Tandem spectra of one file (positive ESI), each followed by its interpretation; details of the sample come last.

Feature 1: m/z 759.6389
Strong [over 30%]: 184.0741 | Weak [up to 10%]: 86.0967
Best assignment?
Lipid SM 38:1;O2 (C43H87N2O6P, [M+H]+); chains and positions are not fixed. Confidence 0.93. tR 763 s. CE 27.5.
Peak assignments: 86.0967 C5H12N+; 184.0741 C5H15NO4P+

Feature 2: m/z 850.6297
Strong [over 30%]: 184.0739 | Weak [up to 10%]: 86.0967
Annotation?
Ion formula C49H89NO8P+; adduct and structure open. Class: Glycerophospholipids. Confidence 0.93. tR 767 s. CE 27.5.
Peak assignments: 86.0967 C5H12N+; 184.0739 C5H15NO4P+

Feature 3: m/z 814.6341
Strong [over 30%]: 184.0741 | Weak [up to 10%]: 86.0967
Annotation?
C46H89NO8P+; most likely C46H88NO8P as [M+H]+. No structure assigned. Class: Glycerophospholipids. Confidence 0.95. tR 815 s. CE 27.5.
Peak assignments: 184.0741 C5H15NO4P+

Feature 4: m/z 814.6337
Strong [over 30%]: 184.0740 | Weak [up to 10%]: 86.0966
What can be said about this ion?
C46H89NO8P+; most likely C46H88NO8P as [M+H]+. No structure assigned. Class: Glycerophospholipids. Confidence 0.95. tR 839 s. CE 27.5.
Peak assignments: 184.0740 C5H15NO4P+

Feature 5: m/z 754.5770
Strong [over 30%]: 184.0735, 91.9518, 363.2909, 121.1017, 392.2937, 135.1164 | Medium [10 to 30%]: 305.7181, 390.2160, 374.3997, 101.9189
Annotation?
Ion formula C43H81NO7P+; adduct and structure open. Class: Glycerophospholipids. Confidence 0.99. tR 842 s. CE 27.5.
Peak assignments: 121.1017 C9H13+; 135.1164 C10H15+; 184.0735 C5H15NO4P+; 363.2909 C23H39O3+

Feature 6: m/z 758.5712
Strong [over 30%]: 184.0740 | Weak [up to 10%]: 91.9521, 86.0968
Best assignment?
Lipid PC 34:2 (C42H80NO8P, [M+H]+); chains and positions are not fixed. Confidence 0.92. tR 854 s. CE 27.5.
Peak assignments: 184.0740 C5H15NO4P+

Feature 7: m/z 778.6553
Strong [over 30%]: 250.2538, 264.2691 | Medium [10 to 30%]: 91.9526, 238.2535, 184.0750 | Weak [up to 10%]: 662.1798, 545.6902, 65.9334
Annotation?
C47H88NO7+; most likely C47H89NO8 as [M+H-H2O]+. No structure assigned. Confidence 0.97. tR 861 s. CE 27.5.
Peak assignments: 238.2535 C16H32N+; 250.2538 C17H32N+; 264.2691 C18H34N+

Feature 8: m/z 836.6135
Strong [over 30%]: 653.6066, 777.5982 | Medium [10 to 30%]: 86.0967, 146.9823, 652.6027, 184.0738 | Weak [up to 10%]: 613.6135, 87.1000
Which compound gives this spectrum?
Lipid PC 40:5 (C48H86NO8P, [M+H]+); chains and positions are not fixed. Confidence 0.93. tR 882 s. CE 27.5.
Peak assignments: 86.0967 C5H12N+; 184.0738 C5H15NO4P+; 652.6027 C44H78NO2+; 653.6066 C41H81O5+

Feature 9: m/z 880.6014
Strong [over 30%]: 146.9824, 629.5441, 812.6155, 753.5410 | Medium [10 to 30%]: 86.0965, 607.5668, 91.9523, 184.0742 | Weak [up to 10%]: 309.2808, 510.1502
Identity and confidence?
No annotation. tR 904 s. CE 27.5.

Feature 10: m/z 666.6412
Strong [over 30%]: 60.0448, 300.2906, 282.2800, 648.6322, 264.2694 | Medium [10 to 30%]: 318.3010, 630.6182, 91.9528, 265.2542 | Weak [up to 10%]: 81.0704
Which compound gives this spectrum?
C42H84NO4+; most likely C42H83NO4 as [M+H]+. No structure assigned. Class: Sphingolipids. Confidence 0.94. tR 943 s. CE 27.5.
Peak assignments: 60.0448 C2H6NO+; 81.0704 C6H9+; 264.2694 C18H34N+; 265.2542 C18H33O+; 282.2800 C18H36NO+; 300.2906 C18H38NO2+; 318.3010 C18H40NO3+; 630.6182 C42H80NO2+ loss of 2 H2O; 648.6322 C42H82NO3+ loss of H2O

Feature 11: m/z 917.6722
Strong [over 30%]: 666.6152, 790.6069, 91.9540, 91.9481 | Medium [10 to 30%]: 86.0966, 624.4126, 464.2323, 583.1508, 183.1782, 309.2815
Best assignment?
Unknown. tR 943 s. CE 27.5.

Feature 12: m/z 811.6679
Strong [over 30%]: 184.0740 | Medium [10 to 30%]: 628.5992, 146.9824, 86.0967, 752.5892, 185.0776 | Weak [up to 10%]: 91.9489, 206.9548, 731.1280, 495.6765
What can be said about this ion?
Ion formula C45H93N2NaO6P+; adduct and structure open. Class: Sphingolipids. This ion alone may not settle the call. Confidence 0.93. tR 948 s. CE 27.5.
Peak assignments: 86.0967 C5H12N+; 146.9824 C2H5NaO4P+

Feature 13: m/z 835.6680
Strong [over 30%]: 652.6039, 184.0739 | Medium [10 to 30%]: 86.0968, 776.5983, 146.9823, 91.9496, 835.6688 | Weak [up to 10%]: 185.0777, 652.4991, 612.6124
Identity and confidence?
C47H93N2NaO6P+; most likely C47H93N2O6P as [M+Na]+. No structure assigned. Class: Sphingolipids. Confidence 0.92. tR 954 s. CE 27.5.
Peak assignments: 86.0968 C5H12N+; 146.9823 C2H5NaO4P+; 612.6124 C42H78NO+; 776.5983 C44H84NNaO6P+ loss of C3H9N; 835.6688 C47H93N2NaO6P+ precursor

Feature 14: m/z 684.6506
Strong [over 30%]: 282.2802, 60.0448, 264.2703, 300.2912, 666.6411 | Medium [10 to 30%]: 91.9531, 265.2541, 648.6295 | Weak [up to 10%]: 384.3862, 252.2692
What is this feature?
Ion formula C42H86NO5+; adduct and structure open. Class: Sphingolipids. Confidence 1.00. tR 958 s. CE 27.5.
Peak assignments: 60.0448 C2H6NO+; 252.2692 C17H34N+; 264.2703 C18H34N+; 265.2541 C18H33O+; 282.2802 C18H36NO+; 300.2912 C18H38NO2+; 384.3862 C24H50NO2+; 648.6295 C42H82NO3+ loss of 2 H2O; 666.6411 C42H84NO4+ loss of H2O

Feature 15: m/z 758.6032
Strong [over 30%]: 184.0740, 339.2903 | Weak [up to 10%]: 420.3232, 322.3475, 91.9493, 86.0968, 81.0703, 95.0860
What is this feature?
Ion formula C43H85NO7P+; adduct and structure open. Class: Glycerophospholipids. Confidence 0.99. tR 978 s. CE 27.5.
Peak assignments: 184.0740 C5H15NO4P+; 322.3475 C22H44N+; 339.2903 C21H39O3+; 420.3232 C22H47NO4P+

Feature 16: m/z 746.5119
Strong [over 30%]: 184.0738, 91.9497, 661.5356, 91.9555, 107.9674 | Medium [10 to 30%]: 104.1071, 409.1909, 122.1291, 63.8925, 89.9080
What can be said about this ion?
Formula only (level 4): ion C43H73NO7P+; adduct uncertain. tR 986 s. CE 27.5.
Peak assignments: 104.1071 C5H14NO+; 184.0738 C5H15NO4P+

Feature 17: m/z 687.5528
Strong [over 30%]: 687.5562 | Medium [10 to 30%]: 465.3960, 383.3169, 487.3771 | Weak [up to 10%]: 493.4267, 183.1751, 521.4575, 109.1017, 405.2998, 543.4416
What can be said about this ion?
C41H76NaO6+; most likely C41H76O6 as [M+Na]+. No structure assigned. Class: Glycerolipids. Confidence 0.96. tR 990 s. CE 27.5.
Peak assignments: 109.1017 C8H13+; 183.1751 C12H23O+; 487.3771 C29H52NaO4+; 543.4416 C33H60NaO4+; 687.5562 C41H76NaO6+ precursor

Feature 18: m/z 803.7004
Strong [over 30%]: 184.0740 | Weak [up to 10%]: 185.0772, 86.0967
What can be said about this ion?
C46H96N2O6P+; most likely C46H95N2O6P as [M+H]+. No structure assigned. Class: Sphingolipids. Confidence 1.00. tR 1003 s. CE 27.5.
Peak assignments: 184.0740 C5H15NO4P+

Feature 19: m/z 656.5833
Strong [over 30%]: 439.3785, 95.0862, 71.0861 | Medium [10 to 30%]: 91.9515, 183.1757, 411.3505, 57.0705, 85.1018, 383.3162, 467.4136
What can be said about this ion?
Ion formula C39H78NO6+; adduct and structure open. Class: Glycerolipids. Confidence 1.00. tR 1004 s. CE 27.5.
Peak assignments: 57.0705 C4H9+; 71.0861 C5H11+; 85.1018 C6H13+; 95.0862 C7H11+; 183.1757 C12H23O+; 383.3162 C23H43O4+; 411.3505 C25H47O4+; 439.3785 C27H51O4+; 467.4136 C29H55O4+

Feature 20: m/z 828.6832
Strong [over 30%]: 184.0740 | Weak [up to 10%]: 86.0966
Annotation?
C48H95NO7P+; most likely C48H94NO7P as [M+H]+. No structure assigned. Class: Glycerophospholipids. Confidence 1.00. tR 1011 s. CE 27.5.
Peak assignments: 184.0740 C5H15NO4P+

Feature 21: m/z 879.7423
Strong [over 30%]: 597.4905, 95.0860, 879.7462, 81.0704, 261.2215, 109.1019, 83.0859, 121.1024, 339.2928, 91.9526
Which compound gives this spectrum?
C57H99O6+; most likely C57H98O6 as [M+H]+. No structure assigned. Class: Glycerolipids. Confidence 0.97. tR 1059 s. CE 27.5.
Peak assignments: 81.0704 C6H9+; 83.0859 C6H11+; 95.0860 C7H11+; 109.1019 C8H13+; 121.1024 C9H13+; 261.2215 C18H29O+; 339.2928 C21H39O3+; 597.4905 C39H65O4+; 879.7462 C57H99O6+ precursor

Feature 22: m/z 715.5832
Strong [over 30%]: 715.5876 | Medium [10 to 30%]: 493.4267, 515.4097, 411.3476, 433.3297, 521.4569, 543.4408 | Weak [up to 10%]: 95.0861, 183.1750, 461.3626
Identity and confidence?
C43H80NaO6+; most likely C43H80O6 as [M+Na]+. No structure assigned. Class: Glycerolipids. Confidence 0.95. tR 1061 s. CE 27.5.
Peak assignments: 95.0861 C7H11+; 183.1750 C12H23O+; 433.3297 C25H46NaO4+; 515.4097 C31H56NaO4+; 543.4408 C33H60NaO4+; 715.5876 C43H80NaO6+ precursor

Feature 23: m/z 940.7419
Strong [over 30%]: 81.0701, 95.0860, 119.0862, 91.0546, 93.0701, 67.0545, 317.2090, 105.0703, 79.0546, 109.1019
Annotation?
Ion formula C61H98NO6+; adduct and structure open. Class: Glycerolipids. Confidence 1.00. tR 1095 s. CE 27.5.
Peak assignments: 67.0545 C5H7+; 79.0546 C6H7+; 81.0701 C6H9+; 91.0546 C7H7+; 93.0701 C7H9+; 95.0860 C7H11+; 105.0703 C8H9+; 109.1019 C8H13+; 119.0862 C9H11+

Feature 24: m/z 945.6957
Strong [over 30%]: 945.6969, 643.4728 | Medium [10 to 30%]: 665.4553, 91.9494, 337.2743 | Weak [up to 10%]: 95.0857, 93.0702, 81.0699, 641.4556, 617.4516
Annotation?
Tentative composition C61H94NaO6+. tR 1095 s. CE 27.5.
Peak assignments: 81.0699 C6H9+; 93.0702 C7H9+; 95.0857 C7H11+; 945.6969 C61H94NaO6+ precursor

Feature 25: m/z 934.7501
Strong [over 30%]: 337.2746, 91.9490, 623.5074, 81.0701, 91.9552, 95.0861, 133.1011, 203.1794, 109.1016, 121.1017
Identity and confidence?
Ion formula C57H101NNaO7+; adduct and structure open. This ion alone may not settle the call. Confidence 0.90. tR 1102 s. CE 27.5.
Peak assignments: 81.0701 C6H9+; 95.0861 C7H11+; 109.1016 C8H13+; 121.1017 C9H13+; 133.1011 C10H13+; 203.1794 C15H23+

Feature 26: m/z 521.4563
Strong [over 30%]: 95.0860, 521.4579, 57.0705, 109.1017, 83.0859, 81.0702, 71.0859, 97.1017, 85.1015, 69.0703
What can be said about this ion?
Ion formula C33H61O4+; adduct and structure open. Class: Glycerolipids. Confidence 0.99. tR 1114 s. CE 27.5.
Peak assignments: 57.0705 C4H9+; 69.0703 C5H9+; 71.0859 C5H11+; 81.0702 C6H9+; 83.0859 C6H11+; 85.1015 C6H13+; 95.0860 C7H11+; 97.1017 C7H13+; 109.1017 C8H13+; 521.4579 C33H61O4+ precursor

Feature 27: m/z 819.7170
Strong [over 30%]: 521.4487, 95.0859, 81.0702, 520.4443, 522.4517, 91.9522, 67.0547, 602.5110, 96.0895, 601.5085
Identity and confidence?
Ion formula C50H95N2O6+; adduct and structure open. This ion alone may not settle the call. Confidence 0.94. tR 1143 s. CE 27.5.
Peak assignments: 67.0547 C5H7+; 81.0702 C6H9+; 95.0859 C7H11+; 521.4487 C32H59NO4+•; 522.4517 C32H60NO4+; 601.5085 C38H67NO4+•

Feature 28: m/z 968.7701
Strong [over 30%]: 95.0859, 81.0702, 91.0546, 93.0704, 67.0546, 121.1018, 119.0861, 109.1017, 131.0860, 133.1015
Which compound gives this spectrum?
C63H102NO6+; most likely C63H98O6 as [M+NH4]+. No structure assigned. Class: Glycerolipids. Confidence 0.99. tR 1158 s. CE 27.5.
Peak assignments: 67.0546 C5H7+; 81.0702 C6H9+; 91.0546 C7H7+; 93.0704 C7H9+; 95.0859 C7H11+; 109.1017 C8H13+; 119.0861 C9H11+; 121.1018 C9H13+; 131.0860 C10H11+; 133.1015 C10H13+

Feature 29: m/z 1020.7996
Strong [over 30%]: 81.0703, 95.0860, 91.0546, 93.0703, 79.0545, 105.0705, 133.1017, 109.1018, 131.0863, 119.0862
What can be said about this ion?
Ion formula C67H106NO6+; adduct and structure open. Class: Glycerolipids. Confidence 0.93. tR 1163 s. CE 27.5.
Peak assignments: 79.0545 C6H7+; 81.0703 C6H9+; 91.0546 C7H7+; 93.0703 C7H9+; 95.0860 C7H11+; 105.0705 C8H9+; 109.1018 C8H13+; 119.0862 C9H11+; 131.0863 C10H11+; 133.1017 C10H13+

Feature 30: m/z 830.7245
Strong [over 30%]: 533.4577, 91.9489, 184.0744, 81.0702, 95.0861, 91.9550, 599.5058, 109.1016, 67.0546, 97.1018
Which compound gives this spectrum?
The ion is best explained as C52H96NO6+. tR 1164 s. CE 27.5.
Peak assignments: 67.0546 C5H7+; 81.0702 C6H9+; 95.0861 C7H11+; 97.1018 C7H13+; 109.1016 C8H13+; 184.0744 C9H12O4+•; 533.4577 C34H61O4+; 599.5058 C39H67O4+

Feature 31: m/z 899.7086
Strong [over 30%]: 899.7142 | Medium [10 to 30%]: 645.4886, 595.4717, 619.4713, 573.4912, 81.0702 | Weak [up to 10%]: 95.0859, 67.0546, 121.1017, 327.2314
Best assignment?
Tentative composition C57H96NaO6+. tR 1174 s. CE 27.5.
Peak assignments: 67.0546 C5H7+; 81.0702 C6H9+; 95.0859 C7H11+; 121.1017 C9H13+; 899.7142 C57H96NaO6+ precursor

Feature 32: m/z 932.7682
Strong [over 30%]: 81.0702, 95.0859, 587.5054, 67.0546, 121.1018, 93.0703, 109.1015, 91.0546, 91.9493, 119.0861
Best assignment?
C60H102NO6+; most likely C60H98O6 as [M+NH4]+. No structure assigned. Class: Glycerolipids. Confidence 0.97. tR 1180 s. CE 27.5.
Peak assignments: 67.0546 C5H7+; 81.0702 C6H9+; 91.0546 C7H7+; 93.0703 C7H9+; 95.0859 C7H11+; 109.1015 C8H13+; 119.0861 C9H11+; 121.1018 C9H13+; 587.5054 C38H67O4+

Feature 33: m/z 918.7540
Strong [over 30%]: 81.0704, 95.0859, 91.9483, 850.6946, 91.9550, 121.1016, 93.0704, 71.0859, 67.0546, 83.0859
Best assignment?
Ion formula C59H100NO6+; adduct and structure open. Class: Glycerolipids. Confidence 0.99. tR 1185 s. CE 27.5.
Peak assignments: 67.0546 C5H7+; 71.0859 C5H11+; 81.0704 C6H9+; 83.0859 C6H11+; 93.0704 C7H9+; 95.0859 C7H11+; 121.1016 C9H13+; 850.6946 C54H92NO6+ loss of C5H8

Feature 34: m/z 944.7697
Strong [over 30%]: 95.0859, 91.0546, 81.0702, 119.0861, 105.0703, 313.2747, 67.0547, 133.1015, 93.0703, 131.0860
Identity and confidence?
Tentative: TG 58:10 (C61H98O6, [M+NH4]+). Class: triacylglycerol. tR 1193 s. CE 27.5.
Peak assignments: 91.0546 C7H7+; 93.0703 C7H9+; 95.0859 C7H11+; 105.0703 C8H9+; 119.0861 C9H11+; 131.0860 C10H11+; 133.1015 C10H13+; 313.2747 C19H37O3+

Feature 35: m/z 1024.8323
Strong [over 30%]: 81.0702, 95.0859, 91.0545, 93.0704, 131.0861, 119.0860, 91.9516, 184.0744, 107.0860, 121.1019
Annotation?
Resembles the [M+NH4]+ spectrum of TG 60:11 (m/z 970.7858); the precursor differs by +C4H6. Formula C67H106O6, [M+NH4]+. The link is tentative. tR 1218 s. CE 27.5.
Peak assignments: 91.0545 C7H7+; 93.0704 C7H9+; 95.0859 C7H11+; 107.0860 C8H11+; 119.0860 C9H11+; 121.1019 C9H13+; 131.0861 C10H11+

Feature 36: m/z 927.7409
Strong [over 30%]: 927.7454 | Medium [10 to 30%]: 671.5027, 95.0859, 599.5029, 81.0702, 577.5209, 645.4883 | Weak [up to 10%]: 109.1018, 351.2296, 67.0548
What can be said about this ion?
Tentative composition C59H100NaO6+. tR 1226 s. CE 27.5.
Peak assignments: 67.0548 C5H7+; 81.0702 C6H9+; 95.0859 C7H11+; 109.1018 C8H13+; 351.2296 C22H32NaO2+; 671.5027 C43H68NaO4+; 927.7454 C59H100NaO6+ precursor

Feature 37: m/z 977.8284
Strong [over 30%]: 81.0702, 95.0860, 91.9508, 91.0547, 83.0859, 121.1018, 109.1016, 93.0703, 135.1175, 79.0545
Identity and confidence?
Ion formula C62H109N2O6+; adduct and structure open. This ion alone may not settle the call. Confidence 0.91. tR 1229 s. CE 27.5.
Peak assignments: 79.0545 C6H7+; 81.0702 C6H9+; 83.0859 C6H11+; 91.0547 C7H7+; 93.0703 C7H9+; 95.0860 C7H11+; 109.1016 C8H13+; 121.1018 C9H13+; 135.1175 C10H15+

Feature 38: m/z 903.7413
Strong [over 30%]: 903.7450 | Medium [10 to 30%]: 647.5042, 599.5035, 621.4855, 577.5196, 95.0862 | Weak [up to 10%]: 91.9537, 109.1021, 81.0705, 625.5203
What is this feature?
C57H100NaO6+; most likely C57H100O6 as [M+Na]+. No structure assigned. Class: Glycerolipids. Confidence 0.94. tR 1239 s. CE 27.5.
Peak assignments: 81.0705 C6H9+; 95.0862 C7H11+; 109.1021 C8H13+; 621.4855 C39H66NaO4+; 647.5042 C41H68NaO4+; 903.7450 C57H100NaO6+ precursor

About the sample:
Mass spectrometer: Thermo Q Exactive Orbitrap
This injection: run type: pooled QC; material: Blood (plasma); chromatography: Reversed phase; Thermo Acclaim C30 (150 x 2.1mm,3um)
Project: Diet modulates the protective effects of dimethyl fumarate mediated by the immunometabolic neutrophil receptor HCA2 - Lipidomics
